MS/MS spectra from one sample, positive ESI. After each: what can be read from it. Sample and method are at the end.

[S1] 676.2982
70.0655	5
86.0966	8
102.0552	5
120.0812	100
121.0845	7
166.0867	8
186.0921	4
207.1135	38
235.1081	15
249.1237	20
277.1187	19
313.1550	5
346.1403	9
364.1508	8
Ion C35H42N5O9+, likely [M+H]+ of C35H41N5O9; structure open. Class: Carboxylic acids and derivatives. Observed at 3.1 min.
Structure candidates for C35H41N5O9 [M+H]+, most likely first: NC(Cc1ccccc1)C(=O)NC(CCC(=O)O)C(=O)NC(CO)C(=O)NC(Cc1ccccc1)C(=O)NC(Cc1ccccc1)C(=O)O (in silico) 19% | NC(CO)C(=O)NC(Cc1ccccc1)C(=O)NC(CCC(=O)O)C(=O)NC(Cc1ccccc1)C(=O)NC(Cc1ccccc1)C(=O)O (in silico) 3% | other 78%
Peak assignments: 70.0655 C4H8N+ | 86.0966 C5H12N+ | 102.0552 C4H8NO2+ | 120.0812 C8H10N+ | 166.0867 C9H12NO2+ | 186.0921 C12H12NO+ | 207.1135 C11H15N2O2+ | 235.1081 C12H15N2O3+ | 249.1237 C13H17N2O3+ | 277.1187 C14H17N2O4+ | 313.1550 C18H21N2O3+ | 346.1403 C17H20N3O5+ | 364.1508 C17H22N3O6+

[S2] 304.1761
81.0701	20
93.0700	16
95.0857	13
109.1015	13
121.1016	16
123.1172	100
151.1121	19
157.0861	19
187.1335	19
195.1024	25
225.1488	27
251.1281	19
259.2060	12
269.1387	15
Ion C14H26NO6+, likely [M+NH4]+ of C14H22O6; structure open. Observed at 3.1 min.
Peak assignments: 81.0701 C6H9+ | 93.0700 C7H9+ | 95.0857 C7H11+ | 109.1015 C8H13+ (C6H13NO6 lost) | 123.1172 C9H15+ (C5H11NO6 lost) | 151.1121 C10H15O+ (C4H11NO5 lost) | 157.0861 C8H13O3+ (C6H13NO3 lost) | 187.1335 C10H19O3+ (C4H7NO3 lost) | 195.1024 C11H15O3+ (C3H11NO3 lost) | 225.1488 C13H21O3+ (CH5NO3 lost) | 251.1281 C14H19O4+ (2 H2O + NH3 lost) | 269.1387 C14H21O5+ (H2O + NH3 lost)

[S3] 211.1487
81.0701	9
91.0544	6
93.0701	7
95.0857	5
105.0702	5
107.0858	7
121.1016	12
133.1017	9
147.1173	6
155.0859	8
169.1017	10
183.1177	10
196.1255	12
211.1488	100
Level 4: C16H19+. Observed at 3.1 min.
Peak assignments: 81.0701 C6H9+ (C10H10 lost) | 91.0544 C7H7+ (C9H12 lost) | 93.0701 C7H9+ (C9H10 lost) | 95.0857 C7H11+ (C9H8 lost) | 105.0702 C8H9+ (C8H10 lost) | 107.0858 C8H11+ (C8H8 lost) | 147.1173 C11H15+ (C5H4 lost) | 155.0859 C12H11+ (C4H8 lost) | 169.1017 C13H13+ (C3H6 lost) | 183.1177 C14H15+ (C2H4 lost) | 196.1255 C15H16+• | 211.1488 C16H19+ precursor

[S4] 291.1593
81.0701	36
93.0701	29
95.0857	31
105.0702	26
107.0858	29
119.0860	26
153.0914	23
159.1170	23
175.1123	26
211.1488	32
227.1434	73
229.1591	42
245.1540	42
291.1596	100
Composition C17H23O4+; not identified further. Observed at 3.1 min.
Peak assignments: 81.0701 C6H9+ | 93.0701 C7H9+ (C10H14O4 lost) | 95.0857 C7H11+ (C10H12O4 lost) | 105.0702 C8H9+ (C9H14O4 lost) | 107.0858 C8H11+ (C9H12O4 lost) | 119.0860 C9H11+ (C8H12O4 lost) | 153.0914 C9H13O2+ (C8H10O2 lost) | 159.1170 C12H15+ (C5H8O4 lost) | 175.1123 C12H15O+ (C5H8O3 lost) | 211.1488 C16H19+ (CH4O4 lost) | 227.1434 C16H19O+ (CH2O2 + H2O lost) | 229.1591 C16H21O+ (CH2O3 lost) | 245.1540 C16H21O2+ (CH2O2 lost) | 291.1596 C17H23O4+ precursor

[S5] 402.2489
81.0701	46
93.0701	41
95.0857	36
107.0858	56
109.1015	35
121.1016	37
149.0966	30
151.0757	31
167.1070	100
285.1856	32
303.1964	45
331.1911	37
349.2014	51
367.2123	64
Composition C20H36NO7+; not identified further. Observed at 3.1 min.
Peak assignments: 81.0701 C6H9+ | 93.0701 C7H9+ | 95.0857 C7H11+ | 107.0858 C8H11+ | 109.1015 C8H13+ | 149.0966 C10H13O+ | 151.0757 C9H11O2+ | 167.1070 C10H15O2+ | 285.1856 C19H25O2+ (CH11NO5 lost) | 303.1964 C19H27O3+ (CH9NO4 lost) | 331.1911 C20H27O4+ (H9NO3 lost) | 349.2014 C20H29O5+ (2 H2O + NH3 lost) | 367.2123 C20H31O6+ (H2O + NH3 lost)

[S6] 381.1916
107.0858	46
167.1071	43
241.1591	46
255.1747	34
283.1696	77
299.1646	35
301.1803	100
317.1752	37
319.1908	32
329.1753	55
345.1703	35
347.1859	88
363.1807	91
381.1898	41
Ion C20H29O7+, likely [M+H]+ of C20H28O7; structure open. Observed at 3.1 min.
Peak assignments: 107.0858 C8H11+ | 167.1071 C10H15O2+ | 241.1591 C17H21O+ (C3H8O6 lost) | 255.1747 C18H23O+ (C2H6O6 lost) | 283.1696 C19H23O2+ (CH6O5 lost) | 299.1646 C19H23O3+ (CH6O4 lost) | 301.1803 C19H25O3+ (CH4O4 lost) | 317.1752 C19H25O4+ (CH2O2 + H2O lost) | 319.1908 C19H27O4+ (CH2O3 lost) | 345.1703 C20H25O5+ (2 H2O lost) | 363.1807 C20H27O6+ (H2O lost) | 381.1898 C20H29O7+ precursor

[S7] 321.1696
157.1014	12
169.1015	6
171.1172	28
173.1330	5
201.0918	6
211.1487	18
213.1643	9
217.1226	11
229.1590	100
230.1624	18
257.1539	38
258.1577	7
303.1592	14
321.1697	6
Composition C18H25O5+; not identified further. Observed at 3.2 min.
Peak assignments: 157.1014 C12H13+ (C6H12O5 lost) | 169.1015 C13H13+ (C5H12O5 lost) | 171.1172 C13H15+ (C5H10O5 lost) | 173.1330 C13H17+ (C5H8O5 lost) | 201.0918 C13H13O2+ (C5H12O3 lost) | 211.1487 C16H19+ (C2H6O5 lost) | 213.1643 C16H21+ (C2H4O5 lost) | 217.1226 C14H17O2+ (C4H8O3 lost) | 229.1590 C16H21O+ (C2H4O4 lost) | 257.1539 C17H21O2+ (CH2O2 + H2O lost) | 303.1592 C18H23O4+ (H2O lost) | 321.1697 C18H25O5+ precursor

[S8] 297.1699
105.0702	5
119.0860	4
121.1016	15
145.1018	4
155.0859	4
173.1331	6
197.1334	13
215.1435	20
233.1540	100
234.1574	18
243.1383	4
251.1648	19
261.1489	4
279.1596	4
Ion C16H25O5+, likely [M+H]+ of C16H24O5; structure open. Observed at 3.2 min.
Peak assignments: 105.0702 C8H9+ (C8H16O5 lost) | 119.0860 C9H11+ (C7H14O5 lost) | 145.1018 C11H13+ (C5H12O5 lost) | 173.1331 C13H17+ (C3H8O5 lost) | 197.1334 C15H17+ (CH8O5 lost) | 215.1435 C15H19O+ (CH6O4 lost) | 233.1540 C15H21O2+ (CH2O2 + H2O lost) | 243.1383 C16H19O2+ (3 H2O lost) | 251.1648 C15H23O3+ (CH2O2 lost) | 261.1489 C16H21O3+ (2 H2O lost)

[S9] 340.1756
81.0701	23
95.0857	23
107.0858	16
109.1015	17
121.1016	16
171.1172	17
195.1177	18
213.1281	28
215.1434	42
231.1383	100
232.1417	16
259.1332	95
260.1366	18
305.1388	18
Ion C17H26NO6+, likely [M+NH4]+ of C17H22O6; structure open. Observed at 3.2 min.
Peak assignments: 81.0701 C6H9+ | 95.0857 C7H11+ | 107.0858 C8H11+ | 109.1015 C8H13+ | 171.1172 C13H15+ (C4H11NO6 lost) | 195.1177 C15H15+ (C2H11NO6 lost) | 213.1281 C15H17O+ (C2H9NO5 lost) | 215.1434 C15H19O+ (C2H7NO5 lost) | 231.1383 C15H19O2+ (C2H7NO4 lost) | 259.1332 C16H19O3+ (CH7NO3 lost) | 305.1388 C17H21O5+ (H2O + NH3 lost)

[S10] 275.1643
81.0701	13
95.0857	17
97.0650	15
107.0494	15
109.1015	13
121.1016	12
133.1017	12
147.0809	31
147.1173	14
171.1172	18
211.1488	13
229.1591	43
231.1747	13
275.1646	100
Composition C17H23O3+; not identified further. Observed at 3.2 min.
Peak assignments: 81.0701 C6H9+ (C11H14O3 lost) | 95.0857 C7H11+ (C10H12O3 lost) | 97.0650 C6H9O+ (C11H14O2 lost) | 107.0494 C7H7O+ (C10H16O2 lost) | 109.1015 C8H13+ (C9H10O3 lost) | 147.0809 C10H11O+ (C7H12O2 lost) | 147.1173 C11H15+ (C6H8O3 lost) | 171.1172 C13H15+ (C4H8O3 lost) | 211.1488 C16H19+ (CH2O2 + H2O lost) | 229.1591 C16H21O+ (CH2O2 lost) | 231.1747 C16H23O+ (CO2 lost) | 275.1646 C17H23O3+ precursor

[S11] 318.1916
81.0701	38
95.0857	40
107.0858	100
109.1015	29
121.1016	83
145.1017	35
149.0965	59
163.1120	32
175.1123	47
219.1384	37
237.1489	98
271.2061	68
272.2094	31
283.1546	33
Ion C15H28NO6+, likely [M+NH4]+ of C15H24O6; structure open. Observed at 3.3 min.
Peak assignments: 81.0701 C6H9+ | 95.0857 C7H11+ | 107.0858 C8H11+ | 109.1015 C8H13+ | 145.1017 C11H13+ (C4H15NO6 lost) | 149.0965 C10H13O+ (C5H15NO5 lost) | 163.1120 C11H15O+ (C4H13NO5 lost) | 175.1123 C12H15O+ (C3H13NO5 lost) | 219.1384 C14H19O2+ (CH9NO4 lost) | 237.1489 C14H21O3+ (CH7NO3 lost) | 283.1546 C15H23O5+ (H2O + NH3 lost)

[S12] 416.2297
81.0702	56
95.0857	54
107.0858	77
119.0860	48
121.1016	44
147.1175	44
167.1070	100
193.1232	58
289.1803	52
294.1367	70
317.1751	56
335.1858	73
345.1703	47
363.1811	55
Composition C20H34NO8+; not identified further. Observed at 3.3 min.
Peak assignments: 81.0702 C6H9+ | 95.0857 C7H11+ | 107.0858 C8H11+ | 119.0860 C9H11+ | 147.1175 C11H15+ | 167.1070 C10H15O2+ | 193.1232 C12H17O2+ | 289.1803 C18H25O3+ (C2H9NO5 lost) | 317.1751 C19H25O4+ (CH9NO4 lost) | 335.1858 C19H27O5+ (CH7NO3 lost) | 345.1703 C20H25O5+ (H9NO3 lost) | 363.1811 C20H27O6+ (2 H2O + NH3 lost)

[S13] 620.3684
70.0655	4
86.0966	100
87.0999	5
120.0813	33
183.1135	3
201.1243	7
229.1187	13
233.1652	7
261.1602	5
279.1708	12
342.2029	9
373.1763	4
Ion C31H50N5O8+, likely [M+H]+ of C31H49N5O8; structure open. Observed at 3.3 min.
Peak assignments: 86.0966 C5H12N+ | 120.0813 C8H10N+ | 201.1243 C9H17N2O3+ | 229.1187 C10H17N2O4+ | 233.1652 C14H21N2O+ | 261.1602 C15H21N2O2+ | 279.1708 C15H23N2O3+ | 342.2029 C16H28N3O5+ | 373.1763 C20H25N2O5+

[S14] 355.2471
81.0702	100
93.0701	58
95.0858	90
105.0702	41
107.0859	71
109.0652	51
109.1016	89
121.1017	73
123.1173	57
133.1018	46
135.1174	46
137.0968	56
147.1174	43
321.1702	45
Tentative composition C20H35O5+. Observed at 3.3 min.
Peak assignments: 81.0702 C6H9+ | 93.0701 C7H9+ | 95.0858 C7H11+ | 105.0702 C8H9+ | 107.0859 C8H11+ | 109.0652 C7H9O+ | 109.1016 C8H13+ | 123.1173 C9H15+ | 135.1174 C10H15+ | 137.0968 C9H13O+ | 147.1174 C11H15+

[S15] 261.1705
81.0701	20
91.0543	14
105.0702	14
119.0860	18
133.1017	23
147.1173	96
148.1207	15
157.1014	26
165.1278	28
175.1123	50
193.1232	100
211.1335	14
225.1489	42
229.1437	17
Ion C13H25O5+, likely [M+H]+ of C13H24O5; structure open. Observed at 3.4 min.
Structure candidates for C13H24O5 [M+H]+, most likely first: COC(=O)CCCCCCCCC(O)CC(=O)O (in silico) 8% | 3-methoxydodecanedioic acid, COC(CCCCCCCCC(=O)O)CC(=O)O 4% | other 88%
Peak assignments: 81.0701 C6H9+ (C7H16O5 lost) | 91.0543 C7H7+ (C6H18O5 lost) | 105.0702 C8H9+ (C5H16O5 lost) | 119.0860 C9H11+ (C4H14O5 lost) | 147.1173 C11H15+ (C2H10O5 lost) | 157.1014 C12H13+ (CH12O5 lost) | 165.1278 C11H17O+ (C2H8O4 lost) | 175.1123 C12H15O+ (CH10O4 lost) | 193.1232 C12H17O2+ (CH8O3 lost) | 211.1335 C12H19O3+ (CH6O2 lost) | 225.1489 C13H21O3+ (2 H2O lost) | 229.1437 C12H21O4+ (CH4O lost)

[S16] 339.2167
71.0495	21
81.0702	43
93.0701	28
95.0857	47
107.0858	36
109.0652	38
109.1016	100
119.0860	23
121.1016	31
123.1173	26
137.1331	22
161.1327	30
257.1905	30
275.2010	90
The ion is best explained as C19H31O5+. Observed at 3.4 min.
Peak assignments: 71.0495 C4H7O+ | 81.0702 C6H9+ | 93.0701 C7H9+ | 95.0857 C7H11+ | 107.0858 C8H11+ | 109.0652 C7H9O+ | 109.1016 C8H13+ | 119.0860 C9H11+ | 123.1173 C9H15+ | 137.1331 C10H17+ | 161.1327 C12H17+ (C7H14O5 lost) | 257.1905 C18H25O+ (CH6O4 lost) | 275.2010 C18H27O2+ (CH2O2 + H2O lost)

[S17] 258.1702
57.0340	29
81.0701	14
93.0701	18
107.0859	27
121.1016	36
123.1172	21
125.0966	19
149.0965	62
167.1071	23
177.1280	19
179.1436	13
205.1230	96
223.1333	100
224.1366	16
Ion C13H24NO4+, likely [M+NH4]+ of C13H20O4; structure open. Observed at 3.4 min.
Peak assignments: 57.0340 C3H5O+ | 81.0701 C6H9+ (C7H15NO4 lost) | 93.0701 C7H9+ (C6H15NO4 lost) | 107.0859 C8H11+ (C5H13NO4 lost) | 123.1172 C9H15+ (C4H9NO4 lost) | 125.0966 C8H13O+ (C5H11NO3 lost) | 149.0965 C10H13O+ (C3H11NO3 lost) | 167.1071 C10H15O2+ (C3H9NO2 lost) | 177.1280 C12H17O+ (CH7NO3 lost) | 179.1436 C12H19O+ (CH5NO3 lost) | 205.1230 C13H17O2+ (2 H2O + NH3 lost) | 223.1333 C13H19O3+ (H2O + NH3 lost)

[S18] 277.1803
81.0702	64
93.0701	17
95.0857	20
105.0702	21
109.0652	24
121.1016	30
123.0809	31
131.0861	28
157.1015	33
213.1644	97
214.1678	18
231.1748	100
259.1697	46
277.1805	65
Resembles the [M+H-H2O]+ spectrum of a known compound (C=C1CCC2C(C)(C(=O)O)CCCC2(C)C1CCC(=CCO)CO, m/z 319.2268); the precursor differs by -C3H6. Ion formula C17H25O3+. The link is tentative. Observed at 3.4 min.
Peak assignments: 81.0702 C6H9+ (C11H16O3 lost) | 93.0701 C7H9+ (C10H16O3 lost) | 95.0857 C7H11+ (C10H14O3 lost) | 105.0702 C8H9+ (C9H16O3 lost) | 109.0652 C7H9O+ (C10H16O2 lost) | 123.0809 C8H11O+ (C9H14O2 lost) | 131.0861 C10H11+ (C7H14O3 lost) | 157.1015 C12H13+ (C5H12O3 lost) | 213.1644 C16H21+ (CH2O2 + H2O lost) | 231.1748 C16H23O+ (CH2O2 lost) | 259.1697 C17H23O2+ (H2O lost) | 277.1805 C17H25O3+ precursor

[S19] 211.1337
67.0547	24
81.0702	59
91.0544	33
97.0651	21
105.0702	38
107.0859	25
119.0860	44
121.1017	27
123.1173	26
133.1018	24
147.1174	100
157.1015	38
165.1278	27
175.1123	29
Composition C12H19O3+; not identified further. Observed at 3.4 min.
Peak assignments: 67.0547 C5H7+ (C7H12O3 lost) | 81.0702 C6H9+ (C6H10O3 lost) | 91.0544 C7H7+ (C5H12O3 lost) | 97.0651 C6H9O+ (C6H10O2 lost) | 105.0702 C8H9+ (C4H10O3 lost) | 107.0859 C8H11+ (C4H8O3 lost) | 119.0860 C9H11+ (C3H8O3 lost) | 123.1173 C9H15+ (C3H4O3 lost) | 147.1174 C11H15+ (CH2O2 + H2O lost) | 157.1015 C12H13+ (3 H2O lost) | 165.1278 C11H17O+ (CH2O2 lost) | 175.1123 C12H15O+ (2 H2O lost)

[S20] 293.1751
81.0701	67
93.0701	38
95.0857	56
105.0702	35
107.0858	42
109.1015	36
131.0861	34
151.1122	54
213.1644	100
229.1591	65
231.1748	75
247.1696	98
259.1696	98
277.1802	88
Composition C17H25O4+; not identified further. Observed at 3.5 min.
Peak assignments: 81.0701 C6H9+ | 93.0701 C7H9+ | 95.0857 C7H11+ (C10H14O4 lost) | 105.0702 C8H9+ (C9H16O4 lost) | 107.0858 C8H11+ (C9H14O4 lost) | 109.1015 C8H13+ (C9H12O4 lost) | 131.0861 C10H11+ (C7H14O4 lost) | 151.1122 C10H15O+ (C7H10O3 lost) | 213.1644 C16H21+ (CH4O4 lost) | 229.1591 C16H21O+ (CH2O2 + H2O lost) | 231.1748 C16H23O+ (CH2O3 lost) | 247.1696 C16H23O2+ (CH2O2 lost)

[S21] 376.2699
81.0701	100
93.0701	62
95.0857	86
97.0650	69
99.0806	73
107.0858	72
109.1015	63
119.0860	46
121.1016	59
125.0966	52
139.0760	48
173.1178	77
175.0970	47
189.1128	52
Ion C19H38NO6+, likely [M+NH4]+ of C19H34O6; structure open. Observed at 3.5 min.
Peak assignments: 81.0701 C6H9+ | 93.0701 C7H9+ | 95.0857 C7H11+ | 97.0650 C6H9O+ | 99.0806 C6H11O+ | 107.0858 C8H11+ | 109.1015 C8H13+ | 119.0860 C9H11+ | 125.0966 C8H13O+ | 139.0760 C8H11O2+ | 173.1178 C9H17O3+ | 175.0970 C8H15O4+ | 189.1128 C9H17O4+ (C10H21NO2 lost)

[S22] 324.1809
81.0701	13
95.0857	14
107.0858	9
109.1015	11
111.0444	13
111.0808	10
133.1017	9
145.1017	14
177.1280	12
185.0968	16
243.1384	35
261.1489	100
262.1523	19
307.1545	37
Ion C17H26NO5+, likely [M+NH4]+ of C17H22O5; structure open. Observed at 3.5 min.
Structure candidates for C17H22O5 [M+NH4]+, most likely first: Tenulin, CC1CC2OC(=O)C3(C)C2C(OC3(C)O)C2(C)C(=O)C=CC12 40% | other 60%
Peak assignments: 81.0701 C6H9+ | 95.0857 C7H11+ | 107.0858 C8H11+ | 109.1015 C8H13+ | 111.0444 C6H7O2+ | 111.0808 C7H11O+ | 145.1017 C11H13+ (C6H13NO5 lost) | 177.1280 C12H17O+ (C5H9NO4 lost) | 243.1384 C16H19O2+ (CH7NO3 lost) | 261.1489 C16H21O3+ (CH5NO2 lost) | 307.1545 C17H23O5+ (NH3 lost)

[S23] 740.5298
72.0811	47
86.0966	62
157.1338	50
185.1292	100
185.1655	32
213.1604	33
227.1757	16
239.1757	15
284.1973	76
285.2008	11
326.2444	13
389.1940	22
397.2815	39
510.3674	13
Ion C37H70N7O8+, likely [M+H]+ of C37H69N7O8; structure open. Class: Carboxylic acids and derivatives. Observed at 3.5 min.
Peak assignments: 72.0811 C4H10N+ | 86.0966 C5H12N+ | 157.1338 C8H17N2O+ | 185.1292 C9H17N2O2+ | 185.1655 C10H21N2O+ | 213.1604 C11H21N2O2+ | 227.1757 C12H23N2O2+ | 239.1757 C13H23N2O2+ | 284.1973 C14H26N3O3+ | 326.2444 C17H32N3O3+ | 510.3674 C26H48N5O5+

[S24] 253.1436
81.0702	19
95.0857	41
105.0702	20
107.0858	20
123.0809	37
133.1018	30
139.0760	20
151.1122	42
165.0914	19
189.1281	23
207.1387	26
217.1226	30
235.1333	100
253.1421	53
Level 3: related to the [M+H]+ ion of 3a-hydroxy-3,5a,9-trimethyl-2H,3H,3aH,4H,5H,5aH,6H,7H,8H,9bH-naphtho[1,2-b]furan-2-one, CC1=C2C3OC(=O)C(C)C3(O)CCC2(C)CCC1, with +O -CH2 (+1.9793 Da). So [M+H]+ of C14H20O4. The scaffold is a hypothesis. Observed at 3.5 min.
Peak assignments: 81.0702 C6H9+ (C8H12O4 lost) | 95.0857 C7H11+ (C7H10O4 lost) | 105.0702 C8H9+ (C6H12O4 lost) | 107.0858 C8H11+ (C6H10O4 lost) | 123.0809 C8H11O+ (C6H10O3 lost) | 139.0760 C8H11O2+ (C6H10O2 lost) | 151.1122 C10H15O+ (C4H6O3 lost) | 165.0914 C10H13O2+ (C4H8O2 lost) | 189.1281 C13H17O+ (CH2O2 + H2O lost) | 207.1387 C13H19O2+ (CH2O2 lost) | 217.1226 C14H17O2+ (2 H2O lost) | 235.1333 C14H19O3+ (H2O lost) | 253.1421 C14H21O4+ precursor

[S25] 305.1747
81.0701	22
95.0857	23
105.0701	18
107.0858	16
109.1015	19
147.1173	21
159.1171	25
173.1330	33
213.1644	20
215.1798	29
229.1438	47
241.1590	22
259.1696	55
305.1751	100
Composition C18H25O4+; not identified further. Observed at 3.5 min.
Peak assignments: 81.0701 C6H9+ | 95.0857 C7H11+ | 105.0701 C8H9+ | 107.0858 C8H11+ (C10H14O4 lost) | 109.1015 C8H13+ (C10H12O4 lost) | 147.1173 C11H15+ (C7H10O4 lost) | 159.1171 C12H15+ (C6H10O4 lost) | 173.1330 C13H17+ (C5H8O4 lost) | 213.1644 C16H21+ (C2H4O4 lost) | 215.1798 C16H23+ (C2H2O4 lost) | 229.1438 C12H21O4+ (C6H4 lost) | 241.1590 C17H21O+ (CH2O2 + H2O lost) | 259.1696 C17H23O2+ (CH2O2 lost) | 305.1751 C18H25O4+ precursor

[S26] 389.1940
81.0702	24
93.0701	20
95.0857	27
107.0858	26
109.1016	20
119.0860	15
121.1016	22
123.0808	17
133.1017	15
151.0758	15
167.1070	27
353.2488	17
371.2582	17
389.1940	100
Ion C20H30NaO6+, likely [M+Na]+ of C20H30O6; structure open. Class: Prenol lipids. Observed at 3.6 min.
Peak assignments: 81.0702 C6H9+ | 93.0701 C7H9+ | 95.0857 C7H11+ | 107.0858 C8H11+ | 109.1016 C8H13+ | 119.0860 C9H11+ | 123.0808 C8H11O+ | 151.0758 C9H11O2+ | 167.1070 C10H15O2+ | 389.1940 C20H30NaO6+ precursor

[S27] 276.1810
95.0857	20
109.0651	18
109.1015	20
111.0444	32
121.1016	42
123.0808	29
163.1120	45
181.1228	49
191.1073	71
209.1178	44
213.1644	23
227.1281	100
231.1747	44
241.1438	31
Composition C13H26NO5+; not identified further. Observed at 3.6 min.
Peak assignments: 95.0857 C7H11+ (C6H15NO5 lost) | 109.0651 C7H9O+ (C6H17NO4 lost) | 109.1015 C8H13+ (C5H13NO5 lost) | 111.0444 C6H7O2+ (C7H19NO3 lost) | 123.0808 C8H11O+ (C5H15NO4 lost) | 163.1120 C11H15O+ (C2H11NO4 lost) | 181.1228 C11H17O2+ (C2H9NO3 lost) | 191.1073 C12H15O2+ (CH11NO3 lost) | 209.1178 C12H17O3+ (CH9NO2 lost) | 227.1281 C12H19O4+ (CH7NO lost) | 241.1438 C13H21O4+ (H2O + NH3 lost)

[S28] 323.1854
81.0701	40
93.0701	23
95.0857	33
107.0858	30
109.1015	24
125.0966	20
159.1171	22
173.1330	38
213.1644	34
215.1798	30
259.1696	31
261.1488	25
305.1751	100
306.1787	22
Composition C18H27O5+; not identified further. Observed at 3.6 min.
Peak assignments: 81.0701 C6H9+ | 93.0701 C7H9+ | 95.0857 C7H11+ | 107.0858 C8H11+ | 109.1015 C8H13+ | 125.0966 C8H13O+ (C10H14O4 lost) | 159.1171 C12H15+ (C6H12O5 lost) | 173.1330 C13H17+ (C5H10O5 lost) | 213.1644 C16H21+ (C2H6O5 lost) | 215.1798 C16H23+ (C2H4O5 lost) | 259.1696 C17H23O2+ (CH2O2 + H2O lost) | 261.1488 C16H21O3+ (C2H6O2 lost) | 305.1751 C18H25O4+ (H2O lost)

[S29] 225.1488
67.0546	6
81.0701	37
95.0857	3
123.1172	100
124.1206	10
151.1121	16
Composition C13H21O3+; not identified further. Observed at 3.6 min.
Peak assignments: 67.0546 C5H7+ (C8H14O3 lost) | 81.0701 C6H9+ (C7H12O3 lost) | 123.1172 C9H15+ (C4H6O3 lost) | 151.1121 C10H15O+ (C3H6O2 lost)

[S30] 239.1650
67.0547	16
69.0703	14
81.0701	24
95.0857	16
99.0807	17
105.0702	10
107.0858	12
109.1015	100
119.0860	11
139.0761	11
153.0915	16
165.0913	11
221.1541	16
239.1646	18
Composition C14H23O3+; not identified further. Observed at 3.6 min.
Peak assignments: 67.0547 C5H7+ (C9H16O3 lost) | 69.0703 C5H9+ (C9H14O3 lost) | 81.0701 C6H9+ (C8H14O3 lost) | 95.0857 C7H11+ (C7H12O3 lost) | 99.0807 C6H11O+ (C8H12O2 lost) | 105.0702 C8H9+ (C6H14O3 lost) | 107.0858 C8H11+ (C6H12O3 lost) | 109.1015 C8H13+ (C6H10O3 lost) | 119.0860 C9H11+ (C5H12O3 lost) | 139.0761 C8H11O2+ (C6H12O lost) | 153.0915 C9H13O2+ (C5H10O lost) | 165.0913 C10H13O2+ (C4H10O lost) | 221.1541 C14H21O2+ (H2O lost) | 239.1646 C14H23O3+ precursor

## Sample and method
Organism or sample type: Mus musculus
MS platform: Q-Exactive
Sample metadata: material: feces
Project: assorted dataset
